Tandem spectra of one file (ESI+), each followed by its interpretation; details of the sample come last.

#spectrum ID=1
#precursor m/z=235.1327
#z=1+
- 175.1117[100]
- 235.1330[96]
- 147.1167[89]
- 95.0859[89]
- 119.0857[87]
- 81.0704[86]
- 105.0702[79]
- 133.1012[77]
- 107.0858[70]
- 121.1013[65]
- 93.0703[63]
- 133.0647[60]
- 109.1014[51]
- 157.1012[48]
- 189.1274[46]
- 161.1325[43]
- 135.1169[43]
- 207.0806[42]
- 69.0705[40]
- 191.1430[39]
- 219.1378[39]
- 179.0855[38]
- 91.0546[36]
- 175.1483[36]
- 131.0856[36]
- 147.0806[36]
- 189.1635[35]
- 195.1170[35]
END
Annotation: The ion is C14H19O3+. Confidence 0.99. tR 5.9 min.
Peaks: 235.1330 C14H19O3+ (precursor); 191.1430 C13H19O+ loss of CO2; 189.1274 C13H17O+ loss of CH2O2; 175.1117 C12H15O+ loss of C2H4O2; 161.1325 C12H17+ loss of C2H2O3; 157.1012 C12H13+ loss of C2H6O3; 135.1169 C10H15+ loss of C4H4O3; 133.0647 C9H9O+ loss of C5H10O2; 119.0857 C9H11+ loss of C5H8O3; 109.1014 C8H13+ loss of C6H6O3; 107.0858 C8H11+ loss of C6H8O3; 105.0702 C8H9+ loss of C6H10O3; 95.0859 C7H11+ loss of C7H8O3; 93.0703 C7H9+ loss of C7H10O3; 91.0546 C7H7+ loss of C7H12O3; 81.0704 C6H9+ loss of C8H10O3; 69.0705 C5H9+ loss of C9H10O3

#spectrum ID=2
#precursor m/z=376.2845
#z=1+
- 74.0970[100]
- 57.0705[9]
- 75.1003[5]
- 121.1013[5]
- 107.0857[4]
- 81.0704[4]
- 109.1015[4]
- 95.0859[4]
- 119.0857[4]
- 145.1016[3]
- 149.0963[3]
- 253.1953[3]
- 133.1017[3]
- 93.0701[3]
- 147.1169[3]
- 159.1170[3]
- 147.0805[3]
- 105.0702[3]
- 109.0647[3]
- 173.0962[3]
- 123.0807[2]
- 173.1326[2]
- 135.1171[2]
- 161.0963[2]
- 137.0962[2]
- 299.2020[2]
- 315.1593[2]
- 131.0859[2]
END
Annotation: The ion is C23H38NO3+. Confidence 0.99. tR 5.7 min.
Peaks: 119.0857 C9H11+; 109.1015 C8H13+; 107.0857 C8H11+; 95.0859 C7H11+; 81.0704 C6H9+; 74.0970 C4H12N+; 57.0705 C4H9+

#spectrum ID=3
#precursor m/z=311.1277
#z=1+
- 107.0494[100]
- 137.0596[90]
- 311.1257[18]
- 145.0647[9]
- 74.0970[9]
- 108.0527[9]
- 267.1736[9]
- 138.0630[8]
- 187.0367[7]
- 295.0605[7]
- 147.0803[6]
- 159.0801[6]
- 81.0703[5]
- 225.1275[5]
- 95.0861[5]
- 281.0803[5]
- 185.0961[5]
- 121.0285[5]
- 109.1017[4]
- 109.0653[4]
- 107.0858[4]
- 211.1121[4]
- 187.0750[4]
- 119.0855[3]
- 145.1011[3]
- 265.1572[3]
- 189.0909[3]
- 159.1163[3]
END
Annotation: The ion is C19H19O4+. Confidence 0.99. tR 5.6 min.
Peaks: 311.1257 C19H19O4+ (precursor); 281.0803 C17H13O4+ loss of C2H6; 225.1275 C16H17O+ loss of C3H2O3; 185.0961 C13H13O+ loss of C6H6O3; 159.0801 C11H11O+ loss of C8H8O3; 145.0647 C10H9O+ loss of C9H10O3; 137.0596 C8H9O2+ loss of C11H10O2; 121.0285 C7H5O2+ loss of C12H14O2; 109.1017 C8H13+; 109.0653 C7H9O+; 107.0494 C7H7O+; 95.0861 C7H11+; 81.0703 C6H9+

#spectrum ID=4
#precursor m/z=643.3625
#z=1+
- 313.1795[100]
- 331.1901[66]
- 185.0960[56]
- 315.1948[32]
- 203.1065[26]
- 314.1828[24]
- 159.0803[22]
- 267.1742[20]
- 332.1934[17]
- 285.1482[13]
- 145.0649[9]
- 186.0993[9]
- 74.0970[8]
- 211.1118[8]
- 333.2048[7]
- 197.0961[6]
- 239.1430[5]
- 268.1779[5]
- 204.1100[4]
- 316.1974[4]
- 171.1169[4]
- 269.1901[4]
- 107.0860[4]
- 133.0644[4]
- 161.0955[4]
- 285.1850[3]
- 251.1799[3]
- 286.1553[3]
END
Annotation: The ion is C40H51O7+. Another ion of the same compound would help confirm this. Confidence 0.93. tR 6.0 min.
Peaks: 331.1901 C20H27O4+; 313.1795 C20H25O3+; 285.1482 C18H21O3+; 269.1901 C19H25O+; 267.1742 C19H23O+; 239.1430 C17H19O+; 211.1118 C15H15O+; 203.1065 C13H15O2+; 197.0961 C14H13O+; 185.0960 C13H13O+; 171.1169 C13H15+; 159.0803 C11H11O+; 145.0649 C10H9O+

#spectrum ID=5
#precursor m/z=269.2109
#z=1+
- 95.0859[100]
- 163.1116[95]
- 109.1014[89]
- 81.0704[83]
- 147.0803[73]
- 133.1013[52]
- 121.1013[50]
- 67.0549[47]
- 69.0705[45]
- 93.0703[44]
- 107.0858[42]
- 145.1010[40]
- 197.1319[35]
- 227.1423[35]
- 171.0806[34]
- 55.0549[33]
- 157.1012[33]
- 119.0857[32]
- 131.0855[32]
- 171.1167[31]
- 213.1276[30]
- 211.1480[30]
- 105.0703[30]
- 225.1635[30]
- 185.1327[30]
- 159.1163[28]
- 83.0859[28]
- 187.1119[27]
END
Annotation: Best ion formula, uncertain: C16H29O3+. Confidence 0.88. tR 6.2 min.
Peaks: 185.1327 C14H17+ loss of C2H12O3; 171.1167 C13H15+ loss of C3H14O3; 119.0857 C9H11+ loss of C7H18O3; 109.1014 C8H13+ loss of C8H16O3; 107.0858 C8H11+ loss of C8H18O3; 105.0703 C8H9+ loss of C8H20O3; 95.0859 C7H11+ loss of C9H18O3; 93.0703 C7H9+ loss of C9H20O3; 83.0859 C6H11+ loss of C10H18O3; 81.0704 C6H9+ loss of C10H20O3; 69.0705 C5H9+; 67.0549 C5H7+; 55.0549 C4H7+

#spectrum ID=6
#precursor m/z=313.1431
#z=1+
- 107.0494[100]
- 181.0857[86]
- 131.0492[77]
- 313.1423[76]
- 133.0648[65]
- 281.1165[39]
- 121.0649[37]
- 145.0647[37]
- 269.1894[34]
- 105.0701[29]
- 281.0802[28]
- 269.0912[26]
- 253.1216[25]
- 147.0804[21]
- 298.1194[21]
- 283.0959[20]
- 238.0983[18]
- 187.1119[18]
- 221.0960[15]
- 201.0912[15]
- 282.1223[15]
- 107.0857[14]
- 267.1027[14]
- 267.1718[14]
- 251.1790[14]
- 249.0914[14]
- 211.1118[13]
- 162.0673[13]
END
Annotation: The ion is C19H21O4+. Confidence 0.99. tR 5.8 min.
Peaks: 313.1423 C19H21O4+ (precursor); 267.1027 C17H15O3+ loss of C2H6O; 249.0914 C17H13O2+ loss of C2H8O2; 238.0983 C16H14O2+•; 221.0960 C16H13O+ loss of C3H8O3; 211.1118 C15H15O+ loss of C4H6O3; 201.0912 C13H13O2+ loss of C6H8O2; 187.1119 C13H15O+ loss of C6H6O3; 181.0857 C10H13O3+ loss of C9H8O; 162.0673 C10H10O2+•; 145.0647 C10H9O+ loss of C9H12O3; 133.0648 C9H9O+ loss of C10H12O3; 131.0492 C9H7O+ loss of C10H14O3; 121.0649 C8H9O+ loss of C11H12O3; 107.0857 C8H11+; 107.0494 C7H7O+; 105.0701 C8H9+

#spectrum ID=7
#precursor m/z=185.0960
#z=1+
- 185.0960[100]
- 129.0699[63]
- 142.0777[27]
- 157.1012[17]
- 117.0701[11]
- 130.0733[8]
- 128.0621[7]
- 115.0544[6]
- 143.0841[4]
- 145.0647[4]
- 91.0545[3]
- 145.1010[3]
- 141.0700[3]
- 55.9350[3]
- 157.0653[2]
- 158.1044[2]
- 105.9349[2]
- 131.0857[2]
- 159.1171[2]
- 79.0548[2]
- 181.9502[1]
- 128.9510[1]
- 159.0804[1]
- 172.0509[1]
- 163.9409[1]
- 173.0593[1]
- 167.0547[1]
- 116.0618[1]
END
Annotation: The ion is C13H13O+. Confidence 1.00. tR 6.0 min.
Peaks: 185.0960 C13H13O+ (precursor); 157.1012 C12H13+ loss of CO; 145.0647 C10H9O+ loss of C3H4; 142.0777 C11H10+•; 141.0700 C11H9+ loss of C2H4O; 129.0699 C10H9+ loss of C3H4O; 128.0621 C10H8+•; 117.0701 C9H9+ loss of C4H4O; 115.0544 C9H7+ loss of C4H6O; 91.0545 C7H7+ loss of C6H6O

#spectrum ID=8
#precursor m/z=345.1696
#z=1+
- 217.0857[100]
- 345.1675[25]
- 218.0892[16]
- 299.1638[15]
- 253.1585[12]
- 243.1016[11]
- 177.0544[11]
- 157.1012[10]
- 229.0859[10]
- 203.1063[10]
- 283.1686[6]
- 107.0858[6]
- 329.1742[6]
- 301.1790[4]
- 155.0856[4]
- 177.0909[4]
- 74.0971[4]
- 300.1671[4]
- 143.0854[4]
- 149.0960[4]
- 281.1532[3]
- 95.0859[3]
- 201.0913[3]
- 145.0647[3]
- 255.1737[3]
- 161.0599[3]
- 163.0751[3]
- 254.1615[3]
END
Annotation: The ion is C20H25O5+. Confidence 1.00. tR 6.1 min.
Peaks: 345.1675 C20H25O5+ (precursor); 299.1638 C19H23O3+ loss of CH2O2; 253.1585 C18H21O+ loss of C2H4O4; 243.1016 C15H15O3+ loss of C5H10O2; 229.0859 C14H13O3+ loss of C6H12O2; 217.0857 C13H13O3+ loss of C7H12O2; 203.1063 C13H15O2+ loss of C7H10O3; 177.0544 C10H9O3+ loss of C10H16O2; 157.1012 C12H13+ loss of C8H12O5; 155.0856 C12H11+ loss of C8H14O5; 107.0858 C8H11+

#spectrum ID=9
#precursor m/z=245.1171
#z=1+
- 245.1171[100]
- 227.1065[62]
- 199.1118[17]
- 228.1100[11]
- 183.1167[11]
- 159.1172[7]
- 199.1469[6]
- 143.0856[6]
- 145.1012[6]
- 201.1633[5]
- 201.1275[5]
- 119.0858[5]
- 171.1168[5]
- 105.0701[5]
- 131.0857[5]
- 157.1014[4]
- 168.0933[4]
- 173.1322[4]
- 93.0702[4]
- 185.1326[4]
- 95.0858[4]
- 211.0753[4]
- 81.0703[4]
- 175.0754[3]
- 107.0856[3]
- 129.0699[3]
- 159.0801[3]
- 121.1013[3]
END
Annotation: The ion is C15H17O3+. Confidence 1.00. tR 5.6 min.
Peaks: 245.1171 C15H17O3+ (precursor); 227.1065 C15H15O2+ loss of H2O; 211.0753 C14H11O2+ loss of CH6O; 201.1275 C14H17O+ loss of CO2; 199.1118 C14H15O+ loss of CH2O2; 183.1167 C14H15+ loss of CH2O3; 175.0754 C11H11O2+ loss of C4H6O; 173.1322 C13H17+ loss of C2O3; 171.1168 C13H15+ loss of C2H2O3; 159.0801 C11H11O+ loss of C4H6O2; 157.1014 C12H13+ loss of C3H4O3; 143.0856 C11H11+ loss of C4H6O3; 129.0699 C10H9+ loss of C5H8O3; 119.0858 C9H11+ loss of C6H6O3; 107.0856 C8H11+ loss of C7H6O3; 105.0701 C8H9+ loss of C7H8O3; 95.0858 C7H11+ loss of C8H6O3; 93.0702 C7H9+ loss of C8H8O3; 81.0703 C6H9+ loss of C9H8O3

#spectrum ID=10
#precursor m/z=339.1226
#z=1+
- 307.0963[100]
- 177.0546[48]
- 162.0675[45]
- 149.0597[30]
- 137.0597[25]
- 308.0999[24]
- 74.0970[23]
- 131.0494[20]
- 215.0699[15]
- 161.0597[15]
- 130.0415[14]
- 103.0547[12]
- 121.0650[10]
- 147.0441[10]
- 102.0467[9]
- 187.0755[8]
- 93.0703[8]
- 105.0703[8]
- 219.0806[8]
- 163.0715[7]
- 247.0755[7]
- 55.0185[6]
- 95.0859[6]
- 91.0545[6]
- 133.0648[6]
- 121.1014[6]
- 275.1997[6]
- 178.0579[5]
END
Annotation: The ion is C20H19O5+. Confidence 1.00. tR 6.1 min.
Peaks: 307.0963 C19H15O4+ loss of CH4O; 247.0755 C17H11O2+ loss of C3H8O3; 219.0806 C16H11O+ loss of C4H8O4; 215.0699 C13H11O3+ loss of C7H8O2; 187.0755 C12H11O2+ loss of C8H8O3; 177.0546 C10H9O3+ loss of C10H10O2; 162.0675 C10H10O2+•; 161.0597 C10H9O2+ loss of C10H10O3; 149.0597 C9H9O2+ loss of C11H10O3; 147.0441 C9H7O2+ loss of C11H12O3; 137.0597 C8H9O2+; 133.0648 C9H9O+; 131.0494 C9H7O+; 130.0415 C9H6O+•; 121.0650 C8H9O+; 105.0703 C8H9+; 103.0547 C8H7+; 95.0859 C7H11+; 93.0703 C7H9+; 91.0545 C7H7+; 55.0185 C3H3O+

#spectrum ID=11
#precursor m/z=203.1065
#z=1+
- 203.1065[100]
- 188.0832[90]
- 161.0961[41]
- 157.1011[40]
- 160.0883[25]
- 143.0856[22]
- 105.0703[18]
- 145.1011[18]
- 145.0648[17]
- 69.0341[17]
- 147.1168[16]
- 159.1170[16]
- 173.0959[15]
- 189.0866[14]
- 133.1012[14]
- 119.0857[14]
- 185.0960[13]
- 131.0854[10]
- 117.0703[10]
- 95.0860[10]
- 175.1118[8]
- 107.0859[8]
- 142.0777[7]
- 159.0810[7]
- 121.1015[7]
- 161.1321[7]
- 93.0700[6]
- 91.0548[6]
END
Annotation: The ion is C13H15O2+. Confidence 0.96. tR 6.0 min.
Peaks: 203.1065 C13H15O2+ (precursor); 188.0832 C12H12O2+•; 185.0960 C13H13O+ loss of H2O; 175.1118 C12H15O+ loss of CO; 173.0959 C12H13O+ loss of CH2O; 161.0961 C11H13O+ loss of C2H2O; 160.0883 C11H12O+•; 159.0810 C11H11O+ loss of C2H4O; 157.1011 C12H13+ loss of CH2O2; 145.0648 C10H9O+ loss of C3H6O; 143.0856 C11H11+ loss of C2H4O2; 119.0857 C9H11+ loss of C4H4O2; 117.0703 C9H9+ loss of C4H6O2; 107.0859 C8H11+ loss of C5H4O2; 105.0703 C8H9+ loss of C5H6O2; 95.0860 C7H11+ loss of C6H4O2; 93.0700 C7H9+ loss of C6H6O2; 91.0548 C7H7+ loss of C6H8O2; 69.0341 C4H5O+ loss of C9H10O

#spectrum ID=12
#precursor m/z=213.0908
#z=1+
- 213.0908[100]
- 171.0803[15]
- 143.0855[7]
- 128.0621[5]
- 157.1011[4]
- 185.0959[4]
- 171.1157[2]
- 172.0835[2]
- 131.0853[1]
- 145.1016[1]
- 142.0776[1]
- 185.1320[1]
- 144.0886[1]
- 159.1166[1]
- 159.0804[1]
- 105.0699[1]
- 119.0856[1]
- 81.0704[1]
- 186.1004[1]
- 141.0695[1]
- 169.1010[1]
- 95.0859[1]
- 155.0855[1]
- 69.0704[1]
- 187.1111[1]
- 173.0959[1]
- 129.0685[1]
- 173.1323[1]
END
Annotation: The ion is C14H13O2+. Possibly formed in the source. Confidence 1.00. tR 5.9 min.
Peaks: 213.0908 C14H13O2+ (precursor); 185.0959 C13H13O+ loss of CO; 171.0803 C12H11O+ loss of C2H2O; 169.1010 C13H13+ loss of CO2; 159.0804 C11H11O+ loss of C3H2O; 157.1011 C12H13+ loss of C2O2; 143.0855 C11H11+ loss of C3H2O2; 141.0695 C11H9+ loss of C3H4O2; 128.0621 C10H8+•; 105.0699 C8H9+ loss of C6H4O2; 81.0704 C6H9+ loss of C8H4O2

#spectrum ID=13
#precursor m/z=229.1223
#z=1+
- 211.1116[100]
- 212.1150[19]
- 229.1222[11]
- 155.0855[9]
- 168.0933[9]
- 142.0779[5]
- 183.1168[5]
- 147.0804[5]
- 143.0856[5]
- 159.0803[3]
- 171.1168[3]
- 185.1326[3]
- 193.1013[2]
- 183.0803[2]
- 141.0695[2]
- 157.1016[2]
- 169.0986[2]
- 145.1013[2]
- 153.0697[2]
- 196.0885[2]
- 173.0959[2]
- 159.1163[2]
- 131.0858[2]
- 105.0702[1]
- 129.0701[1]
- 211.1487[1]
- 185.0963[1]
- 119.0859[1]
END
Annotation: The ion is C15H17O2+. Confidence 1.00. tR 5.5 min.
Peaks: 229.1222 C15H17O2+ (precursor); 211.1116 C15H15O+ loss of H2O; 183.1168 C14H15+ loss of CH2O2; 155.0855 C12H11+ loss of C3H6O2; 143.0856 C11H11+ loss of C4H6O2

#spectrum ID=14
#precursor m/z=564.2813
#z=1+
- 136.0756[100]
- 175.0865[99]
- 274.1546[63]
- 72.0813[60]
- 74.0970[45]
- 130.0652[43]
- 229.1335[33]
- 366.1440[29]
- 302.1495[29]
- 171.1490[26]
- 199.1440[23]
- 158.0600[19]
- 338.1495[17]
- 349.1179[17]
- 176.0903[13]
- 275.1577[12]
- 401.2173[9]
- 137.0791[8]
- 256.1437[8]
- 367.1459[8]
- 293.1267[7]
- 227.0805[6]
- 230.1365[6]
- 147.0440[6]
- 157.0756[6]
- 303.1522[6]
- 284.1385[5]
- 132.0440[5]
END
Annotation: Likely formula C30H37N5O6 ([M+H]+, ion C30H38N5O6+). Confidence 0.97. tR 5.8 min.
Peaks: 338.1495 C19H20N3O3+; 302.1495 C16H20N3O3+; 274.1546 C15H20N3O2+; 229.1335 C14H17N2O+; 199.1440 C10H19N2O2+; 175.0865 C10H11N2O+; 171.1490 C9H19N2O+; 158.0600 C10H8NO+; 157.0756 C10H9N2+; 147.0440 C9H7O2+; 136.0756 C8H10NO+; 132.0440 C8H6NO+; 130.0652 C9H8N+; 74.0970 C4H12N+; 72.0813 C4H10N+

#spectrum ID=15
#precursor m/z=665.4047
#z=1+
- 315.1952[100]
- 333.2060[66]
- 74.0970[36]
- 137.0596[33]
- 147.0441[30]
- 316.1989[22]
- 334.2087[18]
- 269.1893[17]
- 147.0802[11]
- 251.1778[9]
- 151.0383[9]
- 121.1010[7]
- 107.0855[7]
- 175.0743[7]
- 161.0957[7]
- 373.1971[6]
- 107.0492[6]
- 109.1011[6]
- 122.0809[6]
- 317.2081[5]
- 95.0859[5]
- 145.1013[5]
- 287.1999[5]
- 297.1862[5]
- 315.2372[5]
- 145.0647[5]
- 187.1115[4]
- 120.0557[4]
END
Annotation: The ion is C40H57O8+. Likely class: Prenol lipids. Confidence 0.99. tR 6.0 min.
Peaks: 333.2060 C20H29O4+; 315.1952 C20H27O3+; 297.1862 C20H25O2+; 187.1115 C13H15O+; 161.0957 C11H13O+; 151.0383 C8H7O3+; 147.0441 C9H7O2+; 145.0647 C10H9O+; 137.0596 C8H9O2+; 109.1011 C8H13+; 107.0855 C8H11+; 107.0492 C7H7O+; 95.0859 C7H11+

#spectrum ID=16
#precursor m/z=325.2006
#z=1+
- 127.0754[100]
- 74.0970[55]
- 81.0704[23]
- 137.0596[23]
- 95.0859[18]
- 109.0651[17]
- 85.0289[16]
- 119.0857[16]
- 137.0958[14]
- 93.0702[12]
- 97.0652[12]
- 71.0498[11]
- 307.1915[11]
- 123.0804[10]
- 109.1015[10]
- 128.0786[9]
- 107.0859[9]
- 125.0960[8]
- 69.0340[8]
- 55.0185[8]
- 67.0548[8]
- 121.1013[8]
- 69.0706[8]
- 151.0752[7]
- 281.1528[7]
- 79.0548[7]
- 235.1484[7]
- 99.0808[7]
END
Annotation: The ion is C18H29O5+. Confidence 0.99. tR 5.9 min.
Peaks: 307.1915 C18H27O4+ loss of H2O; 235.1484 C18H19+ loss of H10O5; 151.0752 C9H11O2+ loss of C9H18O3; 137.0958 C9H13O+ loss of C9H16O4; 137.0596 C8H9O2+ loss of C10H20O3; 127.0754 C7H11O2+ loss of C11H18O3; 125.0960 C8H13O+; 123.0804 C8H11O+; 119.0857 C9H11+; 109.1015 C8H13+; 109.0651 C7H9O+; 107.0859 C8H11+; 99.0808 C6H11O+; 97.0652 C6H9O+; 95.0859 C7H11+; 93.0702 C7H9+; 85.0289 C4H5O2+; 81.0704 C6H9+; 79.0548 C6H7+; 71.0498 C4H7O+; 69.0706 C5H9+; 69.0340 C4H5O+; 67.0548 C5H7+; 55.0185 C3H3O+

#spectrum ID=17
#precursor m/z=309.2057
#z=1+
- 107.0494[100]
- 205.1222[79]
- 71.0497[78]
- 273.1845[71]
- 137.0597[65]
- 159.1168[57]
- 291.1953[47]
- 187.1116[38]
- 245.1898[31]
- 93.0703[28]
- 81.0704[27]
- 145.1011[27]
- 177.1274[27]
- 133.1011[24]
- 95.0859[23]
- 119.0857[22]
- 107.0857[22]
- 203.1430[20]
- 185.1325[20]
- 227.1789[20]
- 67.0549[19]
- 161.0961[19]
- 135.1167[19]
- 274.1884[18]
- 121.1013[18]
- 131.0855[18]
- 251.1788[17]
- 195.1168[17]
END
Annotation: The ion is C18H29O4+. Confidence 0.99. tR 5.6 min.
Peaks: 291.1953 C18H27O3+ loss of H2O; 273.1845 C18H25O2+ loss of 2 H2O; 245.1898 C17H25O+ loss of CH2O2 + H2O; 227.1789 C17H23+ loss of CH6O4; 205.1222 C13H17O2+ loss of C5H12O2; 203.1430 C14H19O+ loss of C4H10O3; 195.1168 C15H15+ loss of C3H14O4; 177.1274 C12H17O+ loss of C6H12O3; 161.0961 C11H13O+ loss of C7H16O3; 137.0597 C8H9O2+ loss of C10H20O2; 135.1167 C10H15+ loss of C8H14O4; 119.0857 C9H11+ loss of C9H18O4; 107.0857 C8H11+; 107.0494 C7H7O+; 95.0859 C7H11+; 93.0703 C7H9+; 81.0704 C6H9+; 71.0497 C4H7O+; 67.0549 C5H7+

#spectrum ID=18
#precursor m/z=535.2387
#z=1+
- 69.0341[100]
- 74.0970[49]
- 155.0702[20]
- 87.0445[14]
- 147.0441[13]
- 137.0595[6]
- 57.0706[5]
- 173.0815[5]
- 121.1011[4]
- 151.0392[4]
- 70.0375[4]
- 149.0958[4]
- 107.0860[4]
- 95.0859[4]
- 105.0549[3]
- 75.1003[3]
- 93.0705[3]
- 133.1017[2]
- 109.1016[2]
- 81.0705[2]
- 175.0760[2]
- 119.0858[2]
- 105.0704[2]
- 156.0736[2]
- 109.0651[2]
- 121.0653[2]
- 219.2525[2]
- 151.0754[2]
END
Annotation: The ion is C24H39O13+. Another ion of the same compound would help confirm this. Confidence 0.94. tR 6.1 min.
Peaks: 173.0815 C8H13O4+; 155.0702 C8H11O3+; 151.0392 C8H7O3+; 147.0441 C9H7O2+; 137.0595 C8H9O2+; 87.0445 C4H7O2+; 69.0341 C4H5O+; 57.0706 C4H9+

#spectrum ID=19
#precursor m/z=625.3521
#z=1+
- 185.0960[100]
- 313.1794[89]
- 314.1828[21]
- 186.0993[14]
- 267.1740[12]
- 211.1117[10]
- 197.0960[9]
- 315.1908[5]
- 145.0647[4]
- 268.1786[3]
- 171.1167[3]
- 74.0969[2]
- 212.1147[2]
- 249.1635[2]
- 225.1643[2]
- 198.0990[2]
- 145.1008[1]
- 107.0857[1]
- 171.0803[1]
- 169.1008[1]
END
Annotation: The ion is C40H49O6+. Confidence 0.97. tR 6.0 min.
Peaks: 313.1794 C20H25O3+; 267.1740 C19H23O+; 211.1117 C15H15O+; 197.0960 C14H13O+; 185.0960 C13H13O+

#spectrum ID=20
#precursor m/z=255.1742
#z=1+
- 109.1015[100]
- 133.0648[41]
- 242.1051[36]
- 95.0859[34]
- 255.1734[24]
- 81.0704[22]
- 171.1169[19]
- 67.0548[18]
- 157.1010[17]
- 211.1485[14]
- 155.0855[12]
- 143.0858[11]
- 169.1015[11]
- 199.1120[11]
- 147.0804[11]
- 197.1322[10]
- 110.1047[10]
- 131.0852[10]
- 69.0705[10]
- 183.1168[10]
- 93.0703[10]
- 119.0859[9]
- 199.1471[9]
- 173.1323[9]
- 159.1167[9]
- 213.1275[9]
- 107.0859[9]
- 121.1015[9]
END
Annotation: The ion is C18H23O+. Confidence 1.00. tR 5.7 min.
Peaks: 255.1734 C18H23O+ (precursor); 213.1275 C15H17O+ loss of C3H6; 211.1485 C16H19+ loss of C2H4O; 199.1120 C14H15O+ loss of C4H8; 197.1322 C15H17+ loss of C3H6O; 183.1168 C14H15+ loss of C4H8O; 173.1323 C13H17+ loss of C5H6O; 171.1169 C13H15+ loss of C5H8O; 169.1015 C13H13+ loss of C5H10O; 157.1010 C12H13+ loss of C6H10O; 155.0855 C12H11+ loss of C6H12O; 143.0858 C11H11+ loss of C7H12O; 133.0648 C9H9O+ loss of C9H14; 119.0859 C9H11+ loss of C9H12O; 109.1015 C8H13+ loss of C10H10O; 107.0859 C8H11+ loss of C10H12O; 95.0859 C7H11+ loss of C11H12O; 93.0703 C7H9+ loss of C11H14O; 81.0704 C6H9+ loss of C12H14O; 69.0705 C5H9+ loss of C13H14O; 67.0548 C5H7+ loss of C13H16O

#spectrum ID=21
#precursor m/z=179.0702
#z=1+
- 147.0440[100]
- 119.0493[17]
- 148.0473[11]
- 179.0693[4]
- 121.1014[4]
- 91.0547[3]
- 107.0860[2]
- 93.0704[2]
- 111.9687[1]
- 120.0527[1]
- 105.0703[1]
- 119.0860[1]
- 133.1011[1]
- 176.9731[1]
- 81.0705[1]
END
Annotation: The ion is C10H11O3+. Confidence 1.00. tR 6.0 min.
Peaks: 179.0693 C10H11O3+ (precursor); 147.0440 C9H7O2+ loss of CH4O; 119.0493 C8H7O+ loss of C2H4O2

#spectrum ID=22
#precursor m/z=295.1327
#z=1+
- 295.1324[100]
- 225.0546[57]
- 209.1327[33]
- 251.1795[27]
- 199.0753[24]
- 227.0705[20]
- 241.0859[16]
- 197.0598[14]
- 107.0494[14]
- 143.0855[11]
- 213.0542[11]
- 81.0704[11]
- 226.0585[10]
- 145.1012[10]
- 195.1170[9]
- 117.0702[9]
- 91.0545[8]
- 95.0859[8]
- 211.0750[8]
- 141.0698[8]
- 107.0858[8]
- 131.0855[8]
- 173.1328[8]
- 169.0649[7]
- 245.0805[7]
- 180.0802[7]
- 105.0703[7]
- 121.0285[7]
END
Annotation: The ion is C19H19O3+. Confidence 0.94. tR 5.7 min.
Peaks: 295.1324 C19H19O3+ (precursor); 241.0859 C15H13O3+ loss of C4H6; 227.0705 C14H11O3+ loss of C5H8; 225.0546 C14H9O3+ loss of C5H10; 213.0542 C13H9O3+ loss of C6H10; 211.0750 C14H11O2+ loss of C5H8O; 209.1327 C16H17+ loss of C3H2O3; 199.0753 C13H11O2+ loss of C6H8O; 197.0598 C13H9O2+ loss of C6H10O; 195.1170 C15H15+ loss of C4H4O3; 169.0649 C12H9O+ loss of C7H10O2; 143.0855 C11H11+ loss of C8H8O3; 141.0698 C11H9+ loss of C8H10O3; 121.0285 C7H5O2+ loss of C12H14O; 117.0702 C9H9+ loss of C10H10O3; 107.0858 C8H11+ loss of C11H8O3; 107.0494 C7H7O+ loss of C12H12O2; 105.0703 C8H9+ loss of C11H10O3; 95.0859 C7H11+; 91.0545 C7H7+; 81.0704 C6H9+

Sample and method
Source given for the study: environmental samples
Mass spectrometer: Q Exactive HF
Preparation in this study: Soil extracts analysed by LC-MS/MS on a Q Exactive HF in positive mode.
Setting: forest
Method: positive mode LC-MS/MS, Q Exactive HF
Material: forest soil
Project: Tuebingen Forest Soil Meta-Metabolome
Accession: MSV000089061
